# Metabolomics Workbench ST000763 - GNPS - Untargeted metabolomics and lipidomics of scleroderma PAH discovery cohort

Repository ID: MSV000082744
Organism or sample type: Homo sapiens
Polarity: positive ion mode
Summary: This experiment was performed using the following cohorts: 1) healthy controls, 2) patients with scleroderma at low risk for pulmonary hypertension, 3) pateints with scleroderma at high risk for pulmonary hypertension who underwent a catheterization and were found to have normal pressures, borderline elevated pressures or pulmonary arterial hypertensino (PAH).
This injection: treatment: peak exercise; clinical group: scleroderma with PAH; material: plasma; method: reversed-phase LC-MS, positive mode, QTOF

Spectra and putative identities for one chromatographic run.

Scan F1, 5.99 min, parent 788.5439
184.0728 11
599.5001 3
603.5361 100 C39H71O4+
605.5026 2
647.5068 7
729.4989 3
730.5942 35
-> [M+H]+ of PS 36:2, C42H78NO10P (rule-based lipid annotation).

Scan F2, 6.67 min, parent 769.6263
124.9998 3
184.0735 100 C5H15NO4P+
185.0764 21
627.5353 3
628.5391 44
760.5854 65
761.5889 60
762.5928 2
767.1356 3
-> Formula only (level 4): ion C44H86N2O6P+; adduct uncertain.

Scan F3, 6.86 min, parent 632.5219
149.1368 5
243.2056 4
261.2225 10 C18H29O+
333.2546 3
335.2567 52
337.2766 51 C24H35N+•
523.4485 5
597.4891 60 C39H65O4+ (loss of H2O + NH3)
615.5011 72 C39H67O5+ (loss of NH3)
632.5232 100 precursor
-> Ion formula C39H70NO5+; adduct and structure open. Confidence 1.00.

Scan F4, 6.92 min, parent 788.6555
86.0978 3
125.0000 7 C2H6O4P+
184.0728 100 C5H15NO4P+
185.0756 56
186.0774 30
786.0875 12
-> [M+H]+ of PC O-37:1, C45H90NO7P (rule-based lipid annotation). Sum composition; the individual chains are not resolved.

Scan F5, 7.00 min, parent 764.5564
184.0730 2 C5H15NO4P+
361.2738 5 C23H37O3+
378.2770 8 C19H41NO4P+
387.2897 19 C25H39O3+
404.2921 3 C21H43NO4P+
510.2992 1 C27H45NO6P+
579.5349 24 C37H71O4+
623.5380 8
720.5885 2
764.5588 100 precursor
-> Ion formula C44H79NO7P+; adduct and structure open. Confidence 1.00.

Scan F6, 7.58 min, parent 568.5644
266.2834 4 C18H36N+
284.2955 15 C18H38NO+
302.3040 3
532.5457 5 C36H70NO+ (loss of 2 H2O)
550.5546 76 C36H72NO2+ (loss of H2O)
568.5646 100 precursor
-> [M+H]+ of Cer 36:0;O2, C36H73NO3; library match, given at the level the spectrum supports.

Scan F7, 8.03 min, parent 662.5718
203.1797 5 C15H23+
269.2249 9
287.2353 17
341.3053 96 C21H41O3+
361.2742 18 C23H37O3+
627.5334 27 C41H71O4+ (loss of H2O + NH3)
645.5438 39 C41H73O5+ (loss of NH3)
662.5724 100 precursor
-> diacylglycerol; DG 18:0_20:4; C41H72O5; [M+NH4]+. Double-bond positions are not determined.

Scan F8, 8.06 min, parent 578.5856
266.2838 19 C18H36N+
268.3006 2 C18H38N+
284.2948 3 C18H38NO+
312.3270 6 C20H42NO+
560.5797 25 C38H74NO+ (loss of H2O)
561.4763 1
578.5870 100 precursor
-> Ion formula C38H76NO2+; adduct and structure open. Confidence 1.00.
Candidates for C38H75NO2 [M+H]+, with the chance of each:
N-[(E,2S,3R)-3-hydroxyoctadec-4-en-2-yl]icosanamide, CCCCCCCCCCCCCC=CC(O)C(C)NC(=O)CCCCCCCCCCCCCCCCCCC, p=30%
N-[(E,2R)-1-hydroxyoctadec-4-en-2-yl]icosanamide, CCCCCCCCCCCCCC=CCC(CO)NC(=O)CCCCCCCCCCCCCCCCCCC, p=5%
none of these, p=65%

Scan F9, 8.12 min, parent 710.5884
100.1126 22
337.2751 23 C21H37O3+
413.3269 26 C24H45O5+
603.5249 23 C38H69NO4+•
603.5477 14
605.6033 20
623.6158 9
647.6187 17
675.5554 100 C42H75O6+ (loss of H2O + NH3)
710.5892 44 precursor
-> Ion formula C42H80NO7+; adduct and structure open. Confidence 0.90.

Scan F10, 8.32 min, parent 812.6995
184.0733 4
264.2689 18 C18H34N+
282.2800 2
614.6232 13 C42H80NO+
616.6375 2
632.6337 47 C42H82NO2+
650.6419 7
794.6856 100 C48H92NO7+ (loss of H2O)
812.6911 50 precursor
-> Ion formula C48H94NO8+; adduct and structure open. Class: Sphingolipids. Confidence 1.00.

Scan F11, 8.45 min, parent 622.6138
224.2377 3
236.2377 34 C16H30N+
250.2541 2
254.2483 5 C16H32NO+
264.2697 10 C18H34N+
574.5917 3
586.5919 12 C40H76NO+ (loss of 2 H2O)
604.6027 100 C40H78NO2+ (loss of H2O)
622.6143 28 precursor
-> Ion formula C40H80NO3+; adduct and structure open. Confidence 1.00.

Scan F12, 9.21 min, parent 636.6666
268.2997 21 C18H38N+
286.3098 5 C18H40NO+
296.3326 1
368.3882 9 C24H50NO+
618.6534 32 C42H84NO+ (loss of H2O)
636.6656 100 precursor
-> Ion formula C42H86NO2+; adduct and structure open. Confidence 1.00.

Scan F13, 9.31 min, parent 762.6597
100.1121 3 C6H14N+
184.0730 5 C9H12O4+•
463.3789 4 C29H51O4+
465.3944 9 C29H53O4+
467.4095 10 C29H55O4+
489.3945 13 C31H53O4+
573.4877 7 C37H65O4+
575.5026 11 C37H67O4+
745.6346 4 C47H85O6+ (loss of NH3)
762.6621 100 precursor
-> Level 4: C47H88NO6+.

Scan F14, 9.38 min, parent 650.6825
264.2680 3 C18H34N+
268.2999 3 C18H38N+
282.3154 10 C19H40N+
296.3280 2
354.3745 1 C23H48NO+
368.3899 3 C24H50NO+
632.6277 4
632.6718 22 C43H86NO+ (loss of H2O)
633.6304 1
650.6819 100 precursor
-> Ion C43H88NO2+, likely [M+H]+ of C43H87NO2; structure open. Confidence 0.93.
Candidates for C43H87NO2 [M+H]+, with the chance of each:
CCCCCCCCCCCCCCCCCCCCCCCC(=O)NC(CC)C(O)CCCCCCCCCCCCCCC (in silico), p=8%
CCCCCCCCCCCCCCCCCCCCCCCC(=O)NC(C)C(O)CCCCCCCCCCCCCCCC (in silico), p=7%
none of these, p=85%

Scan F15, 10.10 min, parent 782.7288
184.0723 13 C9H12O4+•
481.4251 4 C30H57O4+
495.4417 7 C31H59O4+
509.4557 56 C32H61O4+
523.4709 37 C33H63O4+
537.4866 34 C34H65O4+
551.5023 10 C35H67O4+
565.5161 5
579.5318 2
782.7217 100 precursor
-> Ion formula probably C48H96NO6+.

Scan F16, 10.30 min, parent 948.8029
116.1446 2
341.3063 2 C21H41O3+
601.5181 2 C39H69O4+
603.5354 16 C39H71O4+
627.5351 10 C41H71O4+
647.5054 4 C43H67O4+
649.5207 3 C43H69O4+
651.5346 3 C43H71O4+
931.7717 5 C61H103O6+ (loss of NH3)
948.8032 100 precursor
-> Ion formula C61H106NO6+; adduct and structure open. Class: Glycerolipids. Confidence 1.00.

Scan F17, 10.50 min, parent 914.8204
591.5312 6
599.5005 3
601.5200 15 C39H69O4+
603.5367 3 C39H71O4+
615.5339 21 C40H71O4+
617.5497 19 C40H73O4+
627.5311 5
896.8799 6
897.7817 10
914.8163 100 precursor
-> Ion formula C58H108NO6+; adduct and structure open. Class: Glycerolipids. Confidence 0.99.

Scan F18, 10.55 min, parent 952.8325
578.5221 3
579.5239 3
605.5482 8 C39H73O4+
631.5648 11 C41H75O4+
651.5358 10 C43H71O4+
652.5591 3
653.5517 13 C43H73O4+
679.5732 5 C41H77NO6+•
935.8049 10 C61H107O6+ (loss of NH3)
952.8342 100 precursor
-> Ion formula C61H110NO6+; adduct and structure open. Class: Glycerolipids. Confidence 1.00.

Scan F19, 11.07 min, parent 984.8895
599.5035 15 C39H67O4+
601.5200 2 C39H69O4+
627.5351 1
661.6097 1
685.6121 4 C45H81O4+
687.6287 27 C45H83O4+
689.6440 2 C45H85O4+
949.8593 1
967.8680 10 C63H115O6+ (loss of NH3)
984.8948 100 precursor
-> Ion C63H118NO6+, likely [M+NH4]+ of C63H114O6; structure open. Confidence 1.00.
